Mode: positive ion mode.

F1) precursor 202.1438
79.0544[0.05] <C6H7+ loss of C4H13NO3>;
81.0700[0.02] <C6H9+ loss of C4H11NO3>;
91.0542[0.03] <C7H7+ loss of C3H13NO3>;
93.0699[0.07] <C7H9+ loss of C3H11NO3>;
105.0699[0.05] <C8H9+ loss of C2H11NO3>;
107.0855[0.27] <C8H11+ loss of C2H9NO3>;
109.0648[0.03] <C7H9O+ loss of C3H11NO2>;
121.1012[0.14] <C9H13+ loss of CH7NO3>;
125.0961[0.12] <C8H13O+ loss of C2H7NO2>;
131.0856[0.13] <C10H11+ loss of H9NO3>;
139.1118[0.01];
149.0961[0.93] <C10H13O+ loss of 2 H2O + NH3>;
167.1067[1.00] <C10H15O2+ loss of H2O + NH3>;
185.1172[0.24]
Result: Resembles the [M+NH4]+ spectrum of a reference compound (CC(C)(O)C1CC=C(CCO)C(O)C1, m/z 218.1751); the precursor differs by -CH4. That gives C10H16O3 ([M+NH4]+). The link is tentative. Eluted at 5.2 min.

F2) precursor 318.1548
107.0492[0.24] <C7H7O+>;
135.0442[0.21] <C8H7O2+ loss of C6H17NO5>;
153.0547[1.00] <C8H9O3+ loss of C6H15NO4>;
167.0705[0.68] <C9H11O3+ loss of C5H13NO4>;
191.0703[0.23] <C11H11O3+ loss of C3H13NO4>;
205.0860[0.18] <C12H13O3+ loss of C2H11NO4>;
223.0967[0.23] <C12H15O4+ loss of C2H9NO3>;
233.0811[0.18] <C13H13O4+ loss of CH11NO3>;
237.1120[0.16] <C13H17O4+ loss of CH7NO3>;
251.0918[0.32] <C13H15O5+ loss of CH9NO2>;
255.1237[0.13] <C13H19O5+ loss of CH5NO2>;
265.1073[0.53] <C14H17O5+ loss of 2 H2O + NH3>;
269.1020[0.14] <C13H17O6+ loss of CH7NO>;
283.1177[0.29] <C14H19O6+ loss of H2O + NH3>
Result: Composition C14H24NO7+; not identified further. May be an in-source fragment. Eluted at 4.9 min.

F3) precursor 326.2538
115.0757[0.07] <C6H11O2+>;
117.0911[1.00] <C6H13O2+>;
175.1331[0.31] <C9H19O3+ loss of C6H17NO3>;
193.1435[0.07] <C9H21O4+ loss of C6H15NO2>;
196.0609[0.07];
233.1749[0.07] <C12H25O4+ loss of C3H11NO2>;
245.1178[0.10];
263.1283[0.10];
273.1126[0.08];
291.1234[0.20];
291.1591[0.07];
294.1344[0.07];
309.1338[0.27];
309.2273[0.47] <C15H33O6+ loss of NH3>
Result: Ion C15H36NO6+, likely [M+NH4]+ of C15H32O6; structure open. Class: Organooxygen compounds. Eluted at 5.6 min.

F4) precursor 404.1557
263.0918[0.38] <C14H15O5+ loss of C3H11NO5>;
277.1072[0.49] <C15H17O5+ loss of C2H9NO5>;
291.0864[0.59] <C15H15O6+ loss of C2H11NO4>;
291.1224[0.39] <C16H19O5+ loss of CH7NO5>;
305.1020[0.45] <C16H17O6+ loss of CH9NO4>;
309.0971[0.63] <C15H17O7+ loss of C2H9NO3>;
323.1127[0.85] <C16H19O7+ loss of CH7NO3>;
333.1334[0.37];
337.0917[0.46] <C16H17O8+ loss of CH9NO2>;
341.1232[0.55] <C16H21O8+ loss of CH5NO2>;
351.1068[0.80];
351.1444[0.67];
369.1179[1.00] <C17H21O9+ loss of H2O + NH3>;
369.1548[0.54]
Result: Ion C17H26NO10+, likely [M+NH4]+ of C17H22O10; structure open. Eluted at 4.7 min.

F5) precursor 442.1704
301.1076[0.33] <C17H17O5+ loss of C3H11NO5>;
315.1227[0.29] <C18H19O5+ loss of C2H9NO5>;
329.1022[0.37] <C18H17O6+ loss of C2H11NO4>;
343.1550[0.28];
347.1127[0.44] <C18H19O7+ loss of C2H9NO3>;
361.1285[0.50] <C19H21O7+ loss of CH7NO3>;
375.1038[0.28];
379.1388[0.38] <C19H23O8+ loss of CH5NO2>;
389.1226[0.44] <C20H21O8+ loss of 2 H2O + NH3>;
389.1605[0.37];
393.1163[0.28];
407.1338[1.00] <C20H23O9+ loss of H2O + NH3>;
407.1725[0.34];
425.1385[0.47]
Result: Ion C20H28NO10+, likely [M+NH4]+ of C20H24O10; structure open. Eluted at 5.1 min.

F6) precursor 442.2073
315.1227[0.41] <C18H19O5+ loss of C3H13NO4>;
329.1385[0.64] <C19H21O5+ loss of C2H11NO4>;
347.1126[0.50] <C18H19O7+ loss of C3H13NO2>;
347.1498[0.50] <C19H23O6+ loss of C2H9NO3>;
357.1337[0.46] <C20H21O6+ loss of CH11NO3>;
361.1655[0.54] <C20H25O6+ loss of CH7NO3>;
375.1451[0.62] <C20H23O7+ loss of CH9NO2>;
379.1346[0.41];
389.1602[0.56] <C21H25O7+ loss of 2 H2O + NH3>;
393.1098[0.49];
407.1320[0.71];
407.1712[1.00] <C21H27O8+ loss of H2O + NH3>;
425.1328[0.49];
425.1839[0.40]
Result: Ion C21H32NO9+, likely [M+NH4]+ of C21H28O9; structure open. Eluted at 5.9 min.

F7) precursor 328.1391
195.1017[0.70] <C11H15O3+ loss of C4H7NO4>;
233.0814[0.34] <C13H13O4+ loss of C2H9NO3>;
247.0965[0.38] <C14H15O4+ loss of CH7NO3>;
247.1332[0.56];
250.1073[0.39] <C13H16NO4+ loss of C2H6O3>;
265.1082[0.63] <C14H17O5+ loss of CH5NO2>;
275.1289[0.59];
293.1033[0.99] <C15H17O6+ loss of H2O + NH3>;
293.1393[0.94];
296.1126[0.53] <C14H18NO6+ loss of CH4O>;
310.1300[0.47];
311.1138[1.00] <C15H19O7+ loss of NH3>;
311.1506[0.67];
328.1374[0.45] <C15H22NO7+ precursor>
Result: Composition C15H22NO7+; not identified further. Eluted at 4.8 min.

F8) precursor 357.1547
217.0864[0.27];
231.1021[0.27] <C14H15O3+ loss of C3H10O5>;
235.0961[0.25] <C13H15O4+ loss of C4H10O4>;
245.0810[0.25] <C14H13O4+ loss of C3H12O4>;
263.0916[0.34] <C14H15O5+ loss of C3H10O3>;
277.1075[0.44] <C15H17O5+ loss of C2H8O3>;
277.1435[0.22] <C16H21O4+ loss of CH4O4>;
295.1181[0.47] <C15H19O6+ loss of C2H6O2>;
305.1023[0.44] <C16H17O6+ loss of CH8O2>;
305.1386[0.43];
309.0976[0.22] <C15H17O7+ loss of C2H8O>;
323.1127[1.00] <C16H19O7+ loss of CH6O>;
323.1496[0.48];
341.1235[0.68] <C16H21O8+ loss of CH4>
Result: Level 4: C17H25O8+. Eluted at 4.7 min.

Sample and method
Source given for the study: environmental samples
Method: laboratory 1
Material: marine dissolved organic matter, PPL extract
Extract: PPL solid-phase extraction
Study: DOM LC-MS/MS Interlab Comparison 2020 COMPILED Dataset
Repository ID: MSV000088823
